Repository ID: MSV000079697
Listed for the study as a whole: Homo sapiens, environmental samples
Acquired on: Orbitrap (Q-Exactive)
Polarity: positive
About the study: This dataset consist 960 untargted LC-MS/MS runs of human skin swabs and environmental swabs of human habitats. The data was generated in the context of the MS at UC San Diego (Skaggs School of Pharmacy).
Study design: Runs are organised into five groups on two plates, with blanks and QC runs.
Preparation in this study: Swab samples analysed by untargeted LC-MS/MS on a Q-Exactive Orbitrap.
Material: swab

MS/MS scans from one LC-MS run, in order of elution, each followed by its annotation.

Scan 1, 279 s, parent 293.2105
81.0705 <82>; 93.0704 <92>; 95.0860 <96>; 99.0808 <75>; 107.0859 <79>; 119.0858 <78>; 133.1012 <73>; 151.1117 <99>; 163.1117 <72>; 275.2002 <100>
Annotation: Unknown.

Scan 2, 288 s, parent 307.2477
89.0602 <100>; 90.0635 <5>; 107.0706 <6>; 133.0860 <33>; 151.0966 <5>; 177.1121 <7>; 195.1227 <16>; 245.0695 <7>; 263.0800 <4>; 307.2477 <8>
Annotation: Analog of Tetraethyleneglycol monobutyl ether (CCCCOCCOCCOCCOCCO); mass difference +56.0626, +C4H8. So [M+H]+ of C16H34O5. The scaffold is a hypothesis.
Annotated peaks: 89.0602 C4H9O2+; 107.0706 C4H11O3+; 133.0860 C6H13O3+ (C10H22O2 lost); 151.0966 C6H15O4+ (C10H20O lost); 177.1121 C8H17O4+ (C8H18O lost); 195.1227 C8H19O5+ (C8H16 lost); 307.2477 C16H35O5+ (precursor)

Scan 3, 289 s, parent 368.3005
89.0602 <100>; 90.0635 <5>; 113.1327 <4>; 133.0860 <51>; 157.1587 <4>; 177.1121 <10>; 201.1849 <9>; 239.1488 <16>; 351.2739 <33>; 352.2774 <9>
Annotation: Likely formula C18H38O6 ([M+NH4]+, ion C18H42NO6+). Likely class: Organooxygen compounds. (p = 0.96).
Structure candidates for C18H38O6 [M+NH4]+, most likely first: 3,6,9,12,15-Pentaoxatricosan-1-ol, CCCCCCCCOCCOCCOCCOCCOCCO, p=0.29; CCC(C)CCCCOCCOCCOCCOCCOCCO, p=0.11; not listed, p=0.60
Annotated peaks: 89.0602 C4H9O2+; 133.0860 C6H13O3+; 157.1587 C10H21O+; 177.1121 C8H17O4+ (C10H25NO2 lost); 201.1849 C12H25O2+ (C6H17NO4 lost); 239.1488 C10H23O6+ (C8H19N lost); 351.2739 C18H39O6+ (NH3 lost)

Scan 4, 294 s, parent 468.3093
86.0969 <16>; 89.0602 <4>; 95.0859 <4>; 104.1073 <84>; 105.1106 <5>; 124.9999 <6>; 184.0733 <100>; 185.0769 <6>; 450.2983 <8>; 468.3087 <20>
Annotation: Lipid: LPC 14:0 (C22H46NO7P, [M+H]+). The spectrum gives chain length, not branching or attachment site.
Annotated peaks: 86.0969 C5H12N+; 89.0602 C4H9O2+; 95.0859 C7H11+; 104.1073 C5H14NO+; 124.9999 C2H6O4P+; 184.0733 C5H15NO4P+; 450.2983 C22H45NO6P+ (H2O lost); 468.3087 C22H47NO7P+ (precursor)

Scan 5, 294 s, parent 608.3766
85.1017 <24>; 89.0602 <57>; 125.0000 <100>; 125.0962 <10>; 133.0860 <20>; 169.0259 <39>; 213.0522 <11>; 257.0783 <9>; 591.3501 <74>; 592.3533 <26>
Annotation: Likely formula C26H55O12P ([M+NH4]+, ion C26H59NO12P+). Likely class: Organic phosphoric acids and derivatives. (p = 0.97).
Structure candidates for C26H55O12P [M+NH4]+, most likely first: CCCCCCCCCCOCCOCCOCCOCCOCCOCCOCCOCCOP(=O)(O)O (in silico), p=0.13; not listed, p=0.87
Annotated peaks: 85.1017 C6H13+; 89.0602 C4H9O2+; 125.0000 C2H6O4P+; 133.0860 C6H13O3+; 169.0259 C4H10O5P+; 213.0522 C6H14O6P+; 257.0783 C8H18O7P+; 591.3501 C26H56O12P+ (NH3 lost)

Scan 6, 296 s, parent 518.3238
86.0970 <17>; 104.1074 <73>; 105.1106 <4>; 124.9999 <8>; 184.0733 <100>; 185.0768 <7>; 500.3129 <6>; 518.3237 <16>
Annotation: lysophosphatidylcholine; LPC 18:3; C26H48NO7P; [M+H]+. Double-bond position and branching are not determined.
Annotated peaks: 86.0970 C5H12N+; 104.1074 C5H14NO+; 124.9999 C2H6O4P+; 184.0733 C5H15NO4P+; 500.3129 C26H47NO6P+ (H2O lost); 518.3237 C26H49NO7P+ (precursor)

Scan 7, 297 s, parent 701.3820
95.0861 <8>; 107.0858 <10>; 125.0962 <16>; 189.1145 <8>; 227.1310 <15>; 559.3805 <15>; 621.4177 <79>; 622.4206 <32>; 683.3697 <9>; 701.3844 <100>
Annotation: Best formula C33H50FN10O4P as [M+H]+; not identified further.
Annotated peaks: 95.0861 C7H11+; 107.0858 C8H11+; 621.4177 C33H50FN10O+ (HPO3 lost); 683.3697 C33H49FN10O3P+ (H2O lost); 701.3844 C33H51FN10O4P+ (precursor)

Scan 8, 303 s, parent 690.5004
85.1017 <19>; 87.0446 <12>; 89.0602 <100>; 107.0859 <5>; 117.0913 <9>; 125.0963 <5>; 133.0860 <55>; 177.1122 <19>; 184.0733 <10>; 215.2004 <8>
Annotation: Likely formula C33H68O13 ([M+NH4]+, ion C33H72NO13+). Likely class: Organooxygen compounds. (p = 0.95).
Structure candidates for C33H68O13 [M+NH4]+, most likely first: CCCCCCCCCOCCOCCOCCOCCOCCOCCOCCOCCOCCOCCOCCOCCO, p=0.49; not listed, p=0.51
Annotated peaks: 85.1017 C6H13+; 87.0446 C4H7O2+; 89.0602 C4H9O2+; 107.0859 C8H11+; 117.0913 C6H13O2+; 133.0860 C6H13O3+; 177.1122 C8H17O4+; 184.0733 C9H12O4+•; 215.2004 C13H27O2+
